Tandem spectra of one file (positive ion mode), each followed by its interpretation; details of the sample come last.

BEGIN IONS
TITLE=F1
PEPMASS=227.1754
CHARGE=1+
55.0549 5 C4H7+
58.0658 15 C3H8N+
70.0657 22 C4H8N+
71.0496 2
83.0497 20 C5H7O+
84.0450 24 C4H6NO+
84.0813 86 C5H10N+
96.0809 3
98.0967 2
110.0967 33 C7H12N+
112.1127 11 C7H14N+
116.0707 33 C5H10NO2+
124.0758 4 C7H10NO+
128.1071 74 C7H14NO+ (loss of C5H9NO)
130.9815 3
144.9972 7
156.1029 2
178.1234 3
196.1331 6 C11H18NO2+ (loss of CH5N)
199.0083 10
209.0918 2
209.1649 69 C12H21N2O+ (loss of H2O)
219.0683 11
219.0956 6
227.1754 100 C12H23N2O2+ (precursor)
END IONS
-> The ion is C12H23N2O2+. Retention 0.4 min.

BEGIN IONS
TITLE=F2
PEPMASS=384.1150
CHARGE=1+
54.9472 1
57.0342 2 C3H5O+
115.0395 1 C5H7O3+
136.0615 9
162.0774 11 C7H8N5+
178.9440 1
188.0572 7 C8H6N5O+
189.8614 1
192.0516 9 C7H6N5O2+
206.0671 7
224.1780 4
234.0619 12
250.8572 1
252.0727 100 C9H10N5O4+ from *n1cnc2c(NC(CC(=O)O)C(=O)O)ncnc21
252.0985 2
286.1059 1
319.1675 1
352.3285 1
362.9532 1
384.1154 7 C14H18N5O8+ (precursor)
END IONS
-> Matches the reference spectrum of S-N6-succinyladenosine. Formula C14H17N5O8, ion [M+H]+, structure O=C(O)CC(Nc1ncnc2c1ncn2C1OC(CO)C(O)C1O)C(=O)O. Compound class: Nucleosides, nucleotides, and analogues > Purine nucleosides. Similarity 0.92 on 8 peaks. Retention 0.4 min.

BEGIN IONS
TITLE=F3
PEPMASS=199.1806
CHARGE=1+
54.0209 2
55.0551 2
56.0506 2
69.0708 4
70.0657 12 C4H8N+
72.0452 6 C3H6NO+
74.0970 100 C4H12N+
75.8721 2
83.0863 4 C6H11+
100.0760 31 C5H10NO+ (loss of C6H13N)
109.0765 3
121.0764 7
125.0710 5
135.0914 3
144.9975 3
153.1020 14
163.0871 8
181.0969 10
199.1803 21 C11H23N2O+ (precursor)
END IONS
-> C11H23N2O+; most likely C11H22N2O as [M+H]+. No structure assigned. Class: Organic carbonic acids and derivatives. Retention 0.4 min.
Structure candidates for C11H22N2O [M+H]+, most likely first: 3-cyclohexyl-1,1-diethylurea, CCN(CC)C(=O)NC1CCCCC1 0.20 | not listed 0.80

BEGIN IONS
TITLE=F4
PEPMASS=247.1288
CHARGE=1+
69.0702 8 C5H9+
70.0292 7 C3H4NO+
72.0812 5 C4H10N+
74.0243 5 C2H4NO2+
85.0404 4 C3H5N2O+
86.0970 100 C5H12N+
88.0398 52 C3H6NO2+
98.0237 3
110.0240 7 C5H4NO2+
113.1075 4 C6H13N2+
124.0866 6
132.1019 61 C6H14NO2+
141.1023 25 C7H13N2O+
155.1179 4 C8H15N2O+ (loss of C2H4O4)
156.1020 7 C8H14NO2+ (loss of C2H5NO3)
166.0866 22 C9H12NO2+ (loss of CH7NO3)
183.1121 8
184.0968 3
187.1085 13 C8H15N2O3+ (loss of C2H4O2)
199.9006 2
201.1235 45 C9H17N2O3+ (loss of CH2O2)
212.0913 9 C10H14NO4+ (loss of H2O + NH3)
219.1503 8
219.1775 8
247.1302 4 C10H19N2O5+ (precursor)
END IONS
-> C10H19N2O5+; most likely C10H18N2O5 as [M+H]+. No structure assigned. Retention 0.4 min.
Structure candidates for C10H18N2O5 [M+H]+, most likely first: beta-Aspartylleucine, CC(C)CC(NC(=O)CC(N)C(=O)O)C(=O)O 0.43 | Asp-Ile, CCC(C)C(NC(=O)C(N)CC(=O)O)C(=O)O 0.03 | not listed 0.54

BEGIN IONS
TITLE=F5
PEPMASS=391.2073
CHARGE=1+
55.0552 4 C4H7+
70.0658 16 C4H8N+
81.0341 7 C5H5O+
83.0496 10 C5H7O+
84.0813 5 C5H10N+
85.0294 4 C4H5O2+
86.0967 22 C5H12N+
97.0286 5 C5H5O2+
116.0711 22 C5H10NO2+
128.1066 5 C7H14NO+
164.1070 27 C10H14NO+
184.0971 4 C9H14NO3+
194.0821 7 C10H12NO3+
194.1183 6 C11H16NO2+
196.0963 6 C10H14NO3+
210.1129 8 C11H16NO3+
210.7872 4
212.1277 20 C11H18NO3+
214.1057 7
229.1543 18 C11H21N2O3+
230.1387 100 C11H20NO4+
242.1027 7 C11H16NO5+
248.1501 5 C11H22NO5+
306.6714 4
307.1650 75 C16H23N2O4+ (loss of CH8O4)
337.1754 9
345.2426 5
355.1864 82 C17H27N2O6+ (loss of 2 H2O)
373.1952 6
END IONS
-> C17H31N2O8+; most likely C17H30N2O8 as [M+H]+. No structure assigned. Class: Carboxylic acids and derivatives. Retention 0.4 min.
Structure candidates for C17H30N2O8 [M+H]+, most likely first: CC(C)CC(NCC(=O)C(O)C(O)C(O)CO)C(=O)N1CCCC1C(=O)O (in silico) 0.15 | not listed 0.85

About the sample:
Organisms in the study include: Botrytis cinerea, Bacillus subtilis
Acquired on: Q Exactive HF
Sample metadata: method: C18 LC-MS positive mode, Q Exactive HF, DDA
Project: Botrytis-Bacillus - Interaction
Keywords: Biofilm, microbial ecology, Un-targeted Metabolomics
